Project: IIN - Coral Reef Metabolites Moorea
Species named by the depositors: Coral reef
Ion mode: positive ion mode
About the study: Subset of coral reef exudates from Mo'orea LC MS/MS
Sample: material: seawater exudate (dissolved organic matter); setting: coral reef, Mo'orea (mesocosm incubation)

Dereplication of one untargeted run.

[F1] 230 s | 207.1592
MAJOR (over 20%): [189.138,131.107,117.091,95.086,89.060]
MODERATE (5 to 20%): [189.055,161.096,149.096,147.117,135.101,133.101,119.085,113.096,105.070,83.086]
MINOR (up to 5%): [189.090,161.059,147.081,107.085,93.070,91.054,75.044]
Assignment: C10H23O4+; most likely C10H22O4 as [M+H]+. No structure assigned. Confidence 0.93.
Assigned peaks: 83.086: C6H11+ | 89.060: C4H9O2+ | 95.086: C7H11+ | 105.070: C8H9+ | 113.096: C7H13O+ (C3H10O3 lost) | 117.091: C6H13O2+ (C4H10O2 lost) | 119.085: C9H11+ (CH12O4 lost) | 131.107: C7H15O2+ (C3H8O2 lost) | 135.101: C6H15O3+ (C4H8O lost)

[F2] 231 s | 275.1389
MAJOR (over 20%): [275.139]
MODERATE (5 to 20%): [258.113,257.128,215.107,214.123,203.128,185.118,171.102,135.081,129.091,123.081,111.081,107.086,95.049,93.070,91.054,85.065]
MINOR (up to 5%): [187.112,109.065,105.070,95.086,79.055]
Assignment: The ion is C15H19N2O3+. This ion alone may not settle the call. Confidence 0.95.
Assigned peaks: 79.055: C6H7+ | 85.065: C5H9O+ | 91.054: C7H7+ | 93.070: C7H9+ | 95.049: C6H7O+ | 95.086: C7H11+ | 105.070: C8H9+ | 107.086: C8H11+ | 109.065: C7H9O+ | 111.081: C7H11O+ | 123.081: C8H11O+ | 129.091: C7H13O2+ | 135.081: C9H11O+ | 171.102: C9H15O3+ | 187.112: C13H15O+ (C2H4N2O2 lost) | 214.123: C14H16NO+ (CH3NO2 lost) | 215.107: C14H15O2+ (CH4N2O lost) | 257.128: C15H17N2O2+ (H2O lost) | 258.113: C15H16NO3+ (NH3 lost) | 275.139: precursor

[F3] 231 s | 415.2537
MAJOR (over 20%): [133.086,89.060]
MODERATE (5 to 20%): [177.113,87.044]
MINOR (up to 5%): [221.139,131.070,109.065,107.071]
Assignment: Formula C18H38O10, ion [M+H]+. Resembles Nonaethylene glycol (OCCOCCOCCOCCOCCOCCOCCOCCOCCO) but not peak for peak; possibly an isomer.
Assigned peaks: 87.044: C4H7O2+ | 89.060: C4H9O2+ | 107.071: C4H11O3+ | 131.070: C6H11O3+ | 133.086: C6H13O3+ | 177.113: C8H17O4+ | 221.139: C10H21O5+

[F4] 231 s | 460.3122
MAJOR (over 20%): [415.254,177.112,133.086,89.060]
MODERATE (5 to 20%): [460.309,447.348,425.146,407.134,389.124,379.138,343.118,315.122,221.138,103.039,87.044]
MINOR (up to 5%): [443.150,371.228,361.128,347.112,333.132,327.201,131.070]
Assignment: C20H46NO10+; most likely C20H42O10 as [M+NH4]+. No structure assigned. Confidence 0.95.
Assigned peaks: 87.044: C4H7O2+ | 89.060: C4H9O2+ | 103.039: C4H7O3+ | 133.086: C6H13O3+ | 177.112: C8H17O4+ | 221.138: C10H21O5+ | 415.254: C18H39O10+ (C2H7N lost) | 460.309: precursor

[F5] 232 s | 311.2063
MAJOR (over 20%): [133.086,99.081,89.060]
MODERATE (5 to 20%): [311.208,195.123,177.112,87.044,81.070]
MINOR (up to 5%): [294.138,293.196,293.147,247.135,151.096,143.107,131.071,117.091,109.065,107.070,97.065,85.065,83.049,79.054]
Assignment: C14H31O7+; most likely C14H30O7 as [M+H]+. No structure assigned. Confidence 0.99.
Assigned peaks: 81.070: C6H9+ | 87.044: C4H7O2+ | 89.060: C4H9O2+ | 99.081: C6H11O+ | 107.070: C4H11O3+ | 133.086: C6H13O3+ | 177.112: C8H17O4+ | 195.123: C8H19O5+ | 311.208: precursor
Structure candidates for C14H30O7 [M+H]+, most likely first: CCC(CO)(CO)COCCOCCOCCOCCO, p=0.49 | other, p=0.51

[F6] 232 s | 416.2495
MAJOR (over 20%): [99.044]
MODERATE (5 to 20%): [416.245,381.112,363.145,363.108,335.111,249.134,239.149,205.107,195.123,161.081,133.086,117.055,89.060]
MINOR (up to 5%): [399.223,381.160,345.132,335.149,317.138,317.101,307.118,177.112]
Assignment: C17H38NO10+; most likely C17H34O10 as [M+NH4]+. No structure assigned. Confidence 0.97.
Assigned peaks: 89.060: C4H9O2+ | 99.044: C5H7O2+ | 117.055: C5H9O3+ | 133.086: C6H13O3+ | 161.081: C7H13O4+ | 195.123: C8H19O5+ | 205.107: C9H17O5+ | 239.149: C10H23O6+ | 416.245: precursor

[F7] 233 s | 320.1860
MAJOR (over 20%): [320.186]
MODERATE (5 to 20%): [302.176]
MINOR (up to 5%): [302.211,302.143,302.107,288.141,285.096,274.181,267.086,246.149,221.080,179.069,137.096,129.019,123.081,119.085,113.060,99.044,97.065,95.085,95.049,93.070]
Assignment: The ion is C18H26NO4+. Confidence 0.95.
Assigned peaks: 93.070: C7H9+ | 95.049: C6H7O+ | 95.085: C7H11+ | 97.065: C6H9O+ | 99.044: C5H7O2+ | 113.060: C6H9O2+ | 119.085: C9H11+ | 123.081: C8H11O+ | 129.019: C5H5O4+ | 137.096: C9H13O+ | 246.149: C15H20NO2+ (C3H6O2 lost) | 274.181: C17H24NO2+ (CH2O2 lost) | 302.176: C18H24NO3+ (H2O lost) | 320.186: precursor
Structure candidates for C18H25NO4 [M+H]+, most likely first: COc1ccc(N(C)C(=O)CC2(CC(=O)O)CCCCC2)cc1, p=0.18 | other, p=0.82

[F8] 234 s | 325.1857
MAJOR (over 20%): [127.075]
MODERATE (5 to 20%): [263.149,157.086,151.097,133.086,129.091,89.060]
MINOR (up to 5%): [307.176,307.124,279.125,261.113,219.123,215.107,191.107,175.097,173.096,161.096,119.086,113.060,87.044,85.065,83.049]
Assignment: C14H29O8+; most likely C14H28O8 as [M+H]+. No structure assigned. Confidence 0.98.
Assigned peaks: 89.060: C4H9O2+ | 127.075: C7H11O2+ | 129.091: C7H13O2+ | 133.086: C6H13O3+ | 151.097: C6H15O4+ | 157.086: C8H13O3+ | 263.149: C12H23O6+ (C2H6O2 lost) | 307.176: C14H27O7+ (H2O lost)
